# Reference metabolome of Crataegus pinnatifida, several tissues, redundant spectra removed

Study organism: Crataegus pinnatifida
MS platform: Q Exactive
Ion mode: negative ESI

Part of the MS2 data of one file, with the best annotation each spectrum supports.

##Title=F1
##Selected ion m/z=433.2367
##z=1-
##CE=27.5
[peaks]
78.9591 (618) [O3P-]; 96.9697 (68) [H2O4P-]; 150.9806 (23); 152.9961 (999) [C3H6O5P-]; 171.0070 (29); 279.2340 (20); 433.2365 (75) [C21H38O7P- precursor]
$$$$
Ion C21H38O7P-, likely [M-H]- of C21H39O7P; structure open. Class: Glycerophospholipids.

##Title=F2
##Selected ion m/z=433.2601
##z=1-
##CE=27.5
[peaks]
117.0347 (250) [C8H5O-]; 119.0503 (385) [C8H7O-]; 121.0296 (29); 145.0297 (999) [C9H5O2-]; 163.0403 (204) [C9H7O3-]; 269.2119 (28); 287.2231 (103) [C16H31O4-]; 433.2601 (316) [C25H37O6- precursor]
$$$$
Ion C25H37O6-, likely [M-H]- of C25H38O6; structure open.
Candidates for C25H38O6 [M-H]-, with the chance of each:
  O=C(O)CCCCCCCC(O)CCCCCCCOC(=O)C=Cc1ccc(O)cc1 (in silico), p=0.04
  O=C(O)CCCCCCCCC(O)CCCCCCOC(=O)C=Cc1ccc(O)cc1 (in silico), p=0.04
  O=C(O)CCCCCCCCC(CCCCCCO)OC(=O)C=Cc1ccc(O)cc1 (in silico), p=0.03
  something else, p=0.89

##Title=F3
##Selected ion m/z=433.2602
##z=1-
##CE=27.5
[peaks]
117.0347 (213) [C8H5O-]; 119.0502 (106) [C8H7O-]; 145.0296 (999) [C9H5O2-]; 163.0403 (52) [C9H7O3-]; 287.2231 (130) [C16H31O4-]; 433.2600 (269) [C25H37O6- precursor]
$$$$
Ion C25H37O6-, likely [M-H]- of C25H38O6; structure open.
Candidates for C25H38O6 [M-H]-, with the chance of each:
  O=C(O)CCCCCCCC(O)CCCCCCCOC(=O)C=Cc1ccc(O)cc1 (in silico), p=0.04
  O=C(O)CCCCCCCCC(O)CCCCCCOC(=O)C=Cc1ccc(O)cc1 (in silico), p=0.04
  O=C(O)CCCCCCCCC(CCCCCCO)OC(=O)C=Cc1ccc(O)cc1 (in silico), p=0.03
  something else, p=0.89

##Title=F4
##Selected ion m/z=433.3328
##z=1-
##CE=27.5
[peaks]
59.0139 (21) [C2H3O2-]; 71.0502 (91) [C4H7O-]; 83.0504 (49) [C5H7O-]; 369.3156 (9) [C26H41O- (CH2O2 + H2O lost)]; 371.2950 (9) [C25H39O2- (C2H6O2 lost)]; 373.3108 (18) [C25H41O2- (C2H4O2 lost)]; 389.3438 (23) [C26H45O2- (CO2 lost)]; 427.1953 (5); 433.3330 (999) [C27H45O4- precursor]
$$$$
Composition C27H45O4-; not identified further.

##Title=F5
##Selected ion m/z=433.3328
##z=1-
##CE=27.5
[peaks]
59.0139 (21) [C2H3O2-]; 71.0502 (91) [C4H7O-]; 83.0504 (49) [C5H7O-]; 369.3156 (9) [C26H41O- (CH2O2 + H2O lost)]; 371.2950 (9) [C25H39O2- (C2H6O2 lost)]; 373.3108 (18) [C25H41O2- (C2H4O2 lost)]; 389.3438 (23) [C26H45O2- (CO2 lost)]; 427.1953 (5); 433.3330 (999) [C27H45O4- precursor]
$$$$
Composition C27H45O4-; not identified further.

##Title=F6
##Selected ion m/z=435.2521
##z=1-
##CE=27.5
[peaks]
78.9590 (613) [O3P-]; 96.9696 (90) [H2O4P-]; 152.9960 (999) [C3H6O5P-]; 163.1131 (28); 171.0065 (32); 353.2137 (29); 435.2514 (98) [C21H40O7P- precursor]
$$$$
Ion C21H40O7P-, likely [M-H]- of C21H41O7P; structure open.

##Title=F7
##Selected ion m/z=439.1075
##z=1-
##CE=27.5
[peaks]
59.0139 (28); 71.0139 (30); 79.9574 (575); 95.9524 (178); 96.9602 (999) [HO4S-]; 101.0247 (35); 110.9758 (54) [CH3O4S-]; 137.0243 (36); 424.0841 (35); 439.1076 (734) [C20H23O9S- precursor]
$$$$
Ion C20H23O9S-, likely [M-H]- of C20H24O9S; structure open.
Candidates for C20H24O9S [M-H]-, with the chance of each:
  COc1cc(CC2COC(c3ccc(O)c(OC)c3)C2COS(=O)(=O)O)ccc1O (in silico), p=0.13
  COc1cc(C2c3cc(O)c(OC)cc3CC(CO)C2COS(=O)(=O)O)ccc1O, p=0.05
  something else, p=0.82

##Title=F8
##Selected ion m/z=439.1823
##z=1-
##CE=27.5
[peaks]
59.0138 (641) [C2H3O2-]; 71.0138 (398) [C3H3O2-]; 73.0295 (156) [C3H5O2-]; 83.0138 (40) [C4H3O2-]; 85.0294 (115) [C4H5O2-]; 89.0244 (621) [C3H5O3-]; 99.0088 (104) [C4H3O3-]; 101.0243 (315) [C4H5O3-]; 113.0246 (159) [C5H5O3-]; 119.0350 (141) [C4H7O4-]
120.9966 (43); 131.0350 (50) [C5H7O4-]; 149.0456 (122) [C5H9O5-]; 161.0449 (36); 179.0560 (22); 191.0560 (53) [C7H11O6-]; 261.1341 (85) [C12H21O6-]; 393.1772 (999) [C17H29O10- (CH2O2 lost)]
$$$$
Composition C18H31O12-; not identified further.

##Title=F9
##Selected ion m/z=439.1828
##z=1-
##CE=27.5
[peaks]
59.0139 (534) [C2H3O2-]; 71.0138 (426) [C3H3O2-]; 73.0295 (224) [C3H5O2-]; 85.0295 (216) [C4H5O2-]; 89.0244 (212) [C3H5O3-]; 101.0245 (507) [C4H5O3-]; 113.0246 (203) [C5H5O3-]; 122.0374 (113) [C7H6O2-•]; 149.0246 (368) [C8H5O3-]; 150.0323 (947) [C8H6O3-•]
161.0458 (160) [C6H9O5-]; 165.0195 (467) [C8H5O4-]; 165.0558 (652) [C9H9O3-]; 180.0429 (410) [C9H8O4-•]; 195.0665 (890) [C10H11O4-]; 247.1188 (429) [C11H19O6-]; 379.1614 (999) [C16H27O10- (C2H4O2 lost)]; 391.1402 (141)
$$$$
Composition C18H31O12-; not identified further.

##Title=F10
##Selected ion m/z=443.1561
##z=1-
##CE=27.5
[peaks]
59.0138 (67) [C2H3O2-]; 71.0138 (42) [C3H3O2-]; 85.0296 (30); 89.0245 (33); 101.0246 (36); 117.0346 (271) [C8H5O-]; 119.0502 (139) [C8H7O-]; 134.0374 (22); 145.0296 (999) [C9H5O2-]; 163.0401 (176) [C9H7O3-]
443.1575 (408) [C20H27O11- precursor]
$$$$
Ion C20H27O11-, likely [M-H]- of C20H28O11; structure open.

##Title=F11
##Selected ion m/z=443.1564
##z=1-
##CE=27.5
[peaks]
59.0138 (74) [C2H3O2-]; 71.0137 (38); 89.0245 (29); 101.0243 (22); 117.0346 (241) [C8H5O-]; 119.0502 (158) [C8H7O-]; 145.0296 (999) [C9H5O2-]; 161.0611 (26); 163.0401 (193) [C9H7O3-]; 205.0512 (23)
443.1569 (437) [C20H27O11- precursor]
$$$$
Ion C20H27O11-, likely [M-H]- of C20H28O11; structure open.

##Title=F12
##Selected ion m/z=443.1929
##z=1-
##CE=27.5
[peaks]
55.0189 (45) [C3H3O-]; 59.0139 (542) [C2H3O2-]; 71.0138 (292) [C3H3O2-]; 73.0296 (51) [C3H5O2-]; 83.0139 (45) [C4H3O2-]; 85.0296 (135) [C4H5O2-]; 88.9881 (85) [C2HO4-]; 89.0244 (195) [C3H5O3-]; 95.0140 (34) [C5H3O2-]; 101.0245 (178) [C4H5O3-]
113.0247 (96) [C5H5O3-]; 119.0350 (48) [C4H7O4-]; 135.0455 (44) [C8H7O2-]; 173.0461 (52) [C7H9O5-]; 179.0349 (35) [C9H7O4-]; 191.0567 (41) [C7H11O6-]; 353.0884 (32); 443.1932 (999) [C21H31O10- precursor]
$$$$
Ion C21H31O10-, likely [M-H]- of C21H32O10; structure open. Class: Prenol lipids.
Candidates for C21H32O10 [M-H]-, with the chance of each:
  dihydrophaseic acid 4-O-glucoside, CC(C=CC1(O)C2(C)COC1(C)CC(OC1OC(CO)C(O)C(O)C1O)C2)=CC(=O)O, p=0.16
  something else, p=0.84

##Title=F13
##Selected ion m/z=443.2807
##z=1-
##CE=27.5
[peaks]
123.0455 (34); 125.0608 (75) [C7H9O2-]; 151.0405 (99) [C8H7O3-]; 166.0269 (29); 180.0428 (47); 217.0868 (29); 221.0817 (53) [C12H13O4-]; 222.0901 (41); 235.0978 (949) [C13H15O4-]; 236.1052 (124) [C13H16O4-•]
247.0980 (109) [C14H15O4-]; 249.1137 (141) [C14H17O4-]; 443.2812 (999) [C27H39O5- precursor]
$$$$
Ion C27H39O5-, likely [M-H]- of C27H40O5; structure open.
Candidates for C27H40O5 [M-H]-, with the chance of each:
  CCC(C)C(=O)C1=C(O)C(C)=C2OC(C(C)(O)CCC=C(C)C)CC2(CC=C(C)C)C1=O, p=0.07
  C=C(C)C1CCC(C)(O)C1CC1=C(O)C(C)(CC=C(C)C)C(=O)C(C(=O)C(C)CC)=C1O, p=0.04
  something else, p=0.89

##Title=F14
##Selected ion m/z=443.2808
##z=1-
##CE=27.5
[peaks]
57.0345 (35) [C3H5O-]; 86.9006 (18); 125.0607 (84) [C7H9O2-]; 166.0269 (22); 221.0815 (168) [C12H13O4-]; 222.0903 (168) [C12H14O4-•]; 223.0967 (25); 233.1176 (23) [C14H17O3-]; 235.0973 (31) [C13H15O4-]; 247.0970 (135) [C14H15O4-]
261.1136 (27) [C15H17O4-]; 271.1656 (19); 273.1857 (33) [C18H25O2-]; 317.1762 (535) [C19H25O4-]; 331.1561 (39) [C19H23O5-]; 341.1771 (171) [C21H25O4-]; 443.2812 (999) [C27H39O5- precursor]
$$$$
Ion C27H39O5-, likely [M-H]- of C27H40O5; structure open.

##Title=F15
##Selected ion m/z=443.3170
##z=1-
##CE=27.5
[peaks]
62.9525 (17); 71.0503 (150) [C4H7O-]; 92.1009 (46); 115.0772 (21) [C6H11O2-]; 135.1498 (23); 146.1395 (21); 159.0789 (20); 234.9624 (24); 379.3027 (105); 399.3269 (217) [C27H43O2- (CO2 lost)]
425.3070 (461) [C28H41O3- (H2O lost)]; 443.3180 (999) [C28H43O4- precursor]
$$$$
Composition C28H43O4-; not identified further.

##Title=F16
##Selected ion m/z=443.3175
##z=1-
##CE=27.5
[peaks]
59.0141 (68) [C2H3O2-]; 198.8313 (32); 364.2698 (38); 395.2956 (64) [C27H39O2- (CH4O2 lost)]; 397.3108 (313) [C27H41O2- (CH2O2 lost)]; 443.3185 (999) [C28H43O4- precursor]
$$$$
Composition C28H43O4-; not identified further.

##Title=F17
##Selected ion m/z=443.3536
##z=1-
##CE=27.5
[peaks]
57.0346 (39); 60.9932 (40) [CHO3-]; 83.0503 (66) [C5H7O-]; 111.0817 (256) [C7H11O-]; 137.0973 (37); 173.0817 (70); 287.2232 (106); 377.2859 (42) [C27H37O- (C2H10O2 lost)]; 391.3022 (30); 399.3278 (77) [C27H43O2- (C2H4O lost)]
407.3326 (999) [C29H43O- (2 H2O lost)]; 409.3479 (127); 427.3592 (140)
$$$$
Composition C29H47O3-; not identified further.

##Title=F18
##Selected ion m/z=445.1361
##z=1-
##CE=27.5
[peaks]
59.0139 (71) [C2H3O2-]; 65.0398 (29); 71.0138 (36); 88.9881 (26); 89.0244 (35); 91.0188 (23); 96.9600 (53); 107.0503 (28); 109.0296 (84) [C6H5O2-]; 135.0090 (35)
151.0402 (999) [C8H7O3-]; 152.0115 (25); 153.0195 (24); 167.0354 (39); 203.1289 (20); 445.1338 (60) [C19H25O12- precursor]
$$$$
Ion C19H25O12-, likely [M-H]- of C19H26O12; structure open.
Candidates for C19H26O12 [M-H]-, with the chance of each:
  COC(=O)c1ccccc1OC1OC(CO)C(O)C(O)C1OC1OCC(O)(CO)C1O (in silico), p=0.09
  Gaultherin, COC(=O)c1ccccc1OC1OC(COC2OCC(O)C(O)C2O)C(O)C(O)C1O, p=0.03
  something else, p=0.88

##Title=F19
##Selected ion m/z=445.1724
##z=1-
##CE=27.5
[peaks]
59.0139 (999) [C2H3O2-]; 71.0139 (49) [C3H3O2-]; 73.0295 (23); 85.0294 (33); 101.0245 (27); 113.0247 (25); 161.0458 (43) [C6H9O5-]
$$$$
Composition C20H29O11-; not identified further.

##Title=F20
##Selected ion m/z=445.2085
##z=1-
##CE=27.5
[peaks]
57.0346 (22); 58.0061 (21); 59.0139 (999) [C2H3O2-]; 61.9884 (37); 71.0138 (297) [C3H3O2-]; 85.0295 (60) [C4H5O2-]; 89.0244 (391) [C3H5O3-]; 95.0139 (23); 101.0243 (161) [C4H5O3-]; 113.0246 (121) [C5H5O3-]
119.0350 (156) [C4H7O4-]; 143.0351 (24); 153.0923 (48) [C9H13O2-]; 161.0454 (45) [C6H9O5-]; 179.0563 (168) [C6H11O6-]; 205.1237 (66) [C13H17O2-]; 385.1874 (117) [C19H29O8- (C2H4O2 lost)]
$$$$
Composition C21H33O10-; not identified further. Class: Prenol lipids.

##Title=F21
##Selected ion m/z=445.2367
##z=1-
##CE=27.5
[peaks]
78.9591 (75) [O3P-]; 110.9855 (65) [CH4O4P-]; 119.0502 (61) [C8H7O-]; 145.0297 (162) [C9H5O2-]; 167.0111 (21); 277.2175 (999) [C18H29O2-]; 445.2383 (77) [C22H38O7P- precursor]
$$$$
Ion C22H38O7P-, likely [M-H]- of C22H39O7P; structure open.
Candidates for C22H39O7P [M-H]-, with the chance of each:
  CCC=CCC=CCC=CCCCCCCCC(=O)OCC(O)COP(=O)(O)OC (in silico), p=0.13
  CCC=CCC=CCC=CCCCCCCCC(=O)OC(CO)COP(=O)(O)OC (in silico), p=0.04
  something else, p=0.83

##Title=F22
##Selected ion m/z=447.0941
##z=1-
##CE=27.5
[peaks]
59.0139 (85); 85.0295 (56); 93.0346 (48) [C6H5O-]; 191.0565 (284); 211.0407 (21) [C13H7O3-]; 227.0354 (865) [C13H7O4-]; 229.0510 (29) [C13H9O4-]; 229.0866 (37); 255.0302 (999); 256.0379 (83)
257.0456 (22) [C14H9O5-]; 284.0330 (680) [C15H8O6-•]; 285.0408 (286) [C15H9O6-]; 447.0939 (775) [C21H19O11- precursor]
$$$$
C21H20O11, seen as [M-H]-. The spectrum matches Kaempferol-3-O-glucoside, O=c1c(OC2OC(CO)C(O)C(O)C2O)c(-c2ccc(O)cc2)oc2cc(O)cc(O)c12 (MSI level 2). Regioisomers cannot be ruled out by MS2.

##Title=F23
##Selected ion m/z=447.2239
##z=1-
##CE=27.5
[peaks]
59.0138 (999) [C2H3O2-]; 71.0138 (82) [C3H3O2-]; 89.0243 (141) [C3H5O3-]; 101.0245 (43) [C4H5O3-]; 113.0246 (32); 119.0350 (51) [C4H7O4-]; 123.0453 (23); 167.0350 (61) [C8H7O4-]; 179.0563 (96) [C6H11O6-]
$$$$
Composition C21H35O10-; not identified further. Class: Prenol lipids.

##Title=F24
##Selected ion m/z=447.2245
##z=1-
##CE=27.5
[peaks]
59.0139 (999) [C2H3O2-]; 71.0139 (59) [C3H3O2-]; 85.0297 (21); 89.0245 (75) [C3H5O3-]; 92.1045 (45); 101.0244 (49) [C4H5O3-]; 113.0245 (26); 119.0351 (30); 179.0568 (24); 189.1285 (28)
387.2035 (81) [C19H31O8- (C2H4O2 lost)]; 447.2219 (22) [C21H35O10- precursor]
$$$$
Composition C21H35O10-; not identified further.

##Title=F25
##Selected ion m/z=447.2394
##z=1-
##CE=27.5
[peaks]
59.0138 (33); 133.0295 (302) [C8H5O2-]; 134.0376 (75); 135.0453 (393) [C8H7O2-]; 137.0248 (30); 161.0245 (999) [C9H5O3-]; 179.0348 (111) [C9H7O4-]; 285.2075 (110) [C16H29O4-]; 429.2316 (31); 447.2397 (493) [C25H35O7- precursor]
$$$$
Ion C25H35O7-, likely [M-H]- of C25H36O7; structure open.

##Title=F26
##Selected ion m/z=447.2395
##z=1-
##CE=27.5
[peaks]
59.0139 (22); 117.0348 (184) [C8H5O-]; 119.0502 (632) [C8H7O-]; 145.0296 (999) [C9H5O2-]; 161.0253 (36); 163.0402 (407) [C9H7O3-]; 221.1915 (122) [C15H25O-]; 265.1813 (69) [C16H25O3-]; 283.1916 (105) [C16H27O4-]; 301.2026 (169) [C16H29O5-]
447.2393 (465) [C25H35O7- precursor]
$$$$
Ion C25H35O7-, likely [M-H]- of C25H36O7; structure open.

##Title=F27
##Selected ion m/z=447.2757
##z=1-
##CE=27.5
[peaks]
111.0453 (36); 151.0405 (77) [C8H7O3-]; 203.0718 (42) [C12H11O3-]; 207.0663 (55) [C11H11O4-]; 209.0826 (30); 221.0822 (999) [C12H13O4-]; 222.0898 (65); 235.0979 (43) [C13H15O4-]; 319.1557 (66) [C18H23O5-]; 378.2061 (30)
447.2760 (700) [C26H39O6- precursor]
$$$$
Ion C26H39O6-, likely [M-H]- of C26H40O6; structure open.
Candidates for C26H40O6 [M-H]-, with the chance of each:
  CC(C)=CCC1(C)C(=O)C(C(=O)C(C)C)=C(O)C(CC2C(C(C)(C)O)CCC2(C)O)=C1O (in silico), p=0.16
  something else, p=0.84

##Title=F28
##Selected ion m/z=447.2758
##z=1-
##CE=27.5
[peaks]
59.0140 (33); 78.9592 (75); 110.9853 (47); 111.0457 (26); 151.0403 (20); 167.0116 (24); 207.0667 (36); 208.0744 (41); 221.0823 (547) [C12H13O4-]; 222.0901 (39)
235.0978 (102) [C13H15O4-]; 279.2332 (999) [C18H31O2-]; 280.2377 (24); 319.1555 (120) [C18H23O5-]; 321.1715 (94) [C18H25O5-]; 378.2050 (51); 447.2766 (617) [C26H39O6- precursor]
$$$$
Ion C26H39O6-, likely [M-H]- of C26H40O6; structure open.
Candidates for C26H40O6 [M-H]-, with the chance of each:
  CC(C)=CCC1(C)C(=O)C(C(=O)C(C)C)=C(O)C(CC2C(C(C)(C)O)CCC2(C)O)=C1O (in silico), p=0.12
  something else, p=0.88

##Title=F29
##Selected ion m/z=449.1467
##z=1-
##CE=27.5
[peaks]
59.0139 (56) [C2H3O2-]; 79.9575 (26); 85.0296 (141) [C4H5O2-]; 87.0088 (29); 93.0346 (64) [C6H5O-]; 95.9523 (34); 96.9601 (285); 127.0401 (33); 172.0527 (22); 173.0456 (20)
187.0766 (132) [C12H11O2-]; 191.0564 (999) [C7H11O6-]; 215.0712 (27); 257.0824 (94) [C15H13O4-]; 449.1496 (325) [C22H25O10- precursor]
$$$$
Ion C22H25O10-, likely [M-H]- of C22H26O10; structure open.
